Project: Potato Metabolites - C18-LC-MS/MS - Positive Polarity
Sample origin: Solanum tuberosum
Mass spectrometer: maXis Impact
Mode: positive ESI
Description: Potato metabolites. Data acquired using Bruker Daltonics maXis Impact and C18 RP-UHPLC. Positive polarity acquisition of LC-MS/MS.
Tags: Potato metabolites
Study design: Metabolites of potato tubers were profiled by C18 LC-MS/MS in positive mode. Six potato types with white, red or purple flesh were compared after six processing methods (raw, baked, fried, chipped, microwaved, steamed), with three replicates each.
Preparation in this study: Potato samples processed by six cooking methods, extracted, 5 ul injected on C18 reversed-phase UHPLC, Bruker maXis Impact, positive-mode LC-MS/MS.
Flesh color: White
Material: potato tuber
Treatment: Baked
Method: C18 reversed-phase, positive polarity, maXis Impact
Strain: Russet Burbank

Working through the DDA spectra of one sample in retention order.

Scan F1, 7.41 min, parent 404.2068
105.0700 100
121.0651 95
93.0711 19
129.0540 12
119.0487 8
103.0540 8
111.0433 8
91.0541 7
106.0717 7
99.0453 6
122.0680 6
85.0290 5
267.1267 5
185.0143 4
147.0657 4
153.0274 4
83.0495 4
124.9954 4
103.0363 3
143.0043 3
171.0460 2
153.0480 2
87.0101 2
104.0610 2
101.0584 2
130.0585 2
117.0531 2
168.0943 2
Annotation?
Ion C22H30NO6+, likely [M+NH4]+ of C22H26O6; structure open.
Structure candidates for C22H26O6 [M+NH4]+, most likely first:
  Cc1ccc(C2OC3COC(c4ccc(C)cc4)OC3C(C(O)CO)O2)cc1: 47%
  Cc1ccc(C2OCC(C(O)C(O)C3COC(c4ccc(C)cc4)O3)O2)cc1: 9%
  Cc1ccccc1C1OC2COC(c3ccccc3C)OC2C(C(O)CO)O1: 4%
  Cc1ccc(C2OCC(C3OC(c4ccc(C)cc4)OC3C(O)CO)O2)cc1: 3%
  none of these: 37%
Fragment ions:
  85.0290 = C4H5O2+
  91.0541 = C7H7+
  103.0540 = C8H7+
  105.0700 = C8H9+
  111.0433 = C6H7O2+
  119.0487 = C8H7O+
  121.0651 = C8H9O+
  129.0540 = C6H9O3+
  147.0657 = C6H11O4+

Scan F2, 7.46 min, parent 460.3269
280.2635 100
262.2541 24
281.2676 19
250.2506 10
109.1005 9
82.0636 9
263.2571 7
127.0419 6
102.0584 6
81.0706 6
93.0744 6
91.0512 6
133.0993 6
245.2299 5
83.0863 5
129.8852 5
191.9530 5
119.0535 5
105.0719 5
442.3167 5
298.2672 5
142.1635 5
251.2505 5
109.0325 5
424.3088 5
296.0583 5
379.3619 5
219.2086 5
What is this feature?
Ion formula C24H46NO7+; adduct and structure open.
Fragment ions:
  81.0706 = C6H9+
  83.0863 = C6H11+
  109.1005 = C8H13+
  262.2541 = C18H32N+
  280.2635 = C18H34NO+
  442.3167 = C24H44NO6+

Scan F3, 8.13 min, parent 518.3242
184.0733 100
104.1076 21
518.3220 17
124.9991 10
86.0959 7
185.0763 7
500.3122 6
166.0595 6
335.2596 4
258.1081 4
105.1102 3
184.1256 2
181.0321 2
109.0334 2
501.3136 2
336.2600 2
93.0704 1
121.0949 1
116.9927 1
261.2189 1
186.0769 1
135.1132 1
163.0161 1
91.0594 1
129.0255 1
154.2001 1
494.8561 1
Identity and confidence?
[M+H]+ of LPC 18:3, C26H48NO7P (rule-based lipid annotation). Double-bond position and branching are not determined.
Fragment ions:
  86.0959 = C5H12N+
  104.1076 = C5H14NO+
  124.9991 = C2H6O4P+
  184.0733 = C5H15NO4P+
  335.2596 = C21H35O3+
  500.3122 = C26H47NO6P+
  518.3220 = C26H49NO7P+ (precursor)

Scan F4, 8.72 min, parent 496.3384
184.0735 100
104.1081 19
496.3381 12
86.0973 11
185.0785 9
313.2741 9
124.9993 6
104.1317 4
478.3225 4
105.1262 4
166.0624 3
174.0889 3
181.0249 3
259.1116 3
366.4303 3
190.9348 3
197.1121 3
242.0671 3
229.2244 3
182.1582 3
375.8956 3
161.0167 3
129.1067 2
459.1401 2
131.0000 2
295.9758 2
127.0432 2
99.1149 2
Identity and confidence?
Lipid: LPC 16:0 (C24H50NO7P, [M+H]+). Branching and the place of the chain on the backbone are not determined.
Fragment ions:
  86.0973 = C5H12N+
  124.9993 = C2H6O4P+
  184.0735 = C5H15NO4P+
  313.2741 = C19H37O3+
  496.3381 = C24H51NO7P+ (precursor)

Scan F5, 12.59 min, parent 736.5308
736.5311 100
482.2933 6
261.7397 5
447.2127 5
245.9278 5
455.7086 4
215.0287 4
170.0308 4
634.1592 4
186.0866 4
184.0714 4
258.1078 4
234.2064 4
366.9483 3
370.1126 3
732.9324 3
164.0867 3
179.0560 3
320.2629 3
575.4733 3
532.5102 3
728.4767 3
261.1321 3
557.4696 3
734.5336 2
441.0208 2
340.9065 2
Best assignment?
Level 3: PC O-34:6 | C42H74NO7P | [M+H]+. Sum composition; the individual chains are not resolved.
Fragment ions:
  234.2064 = C12H28NO3+
  532.5102 = C35H66NO2+
  736.5311 = C42H75NO7P+ (precursor)
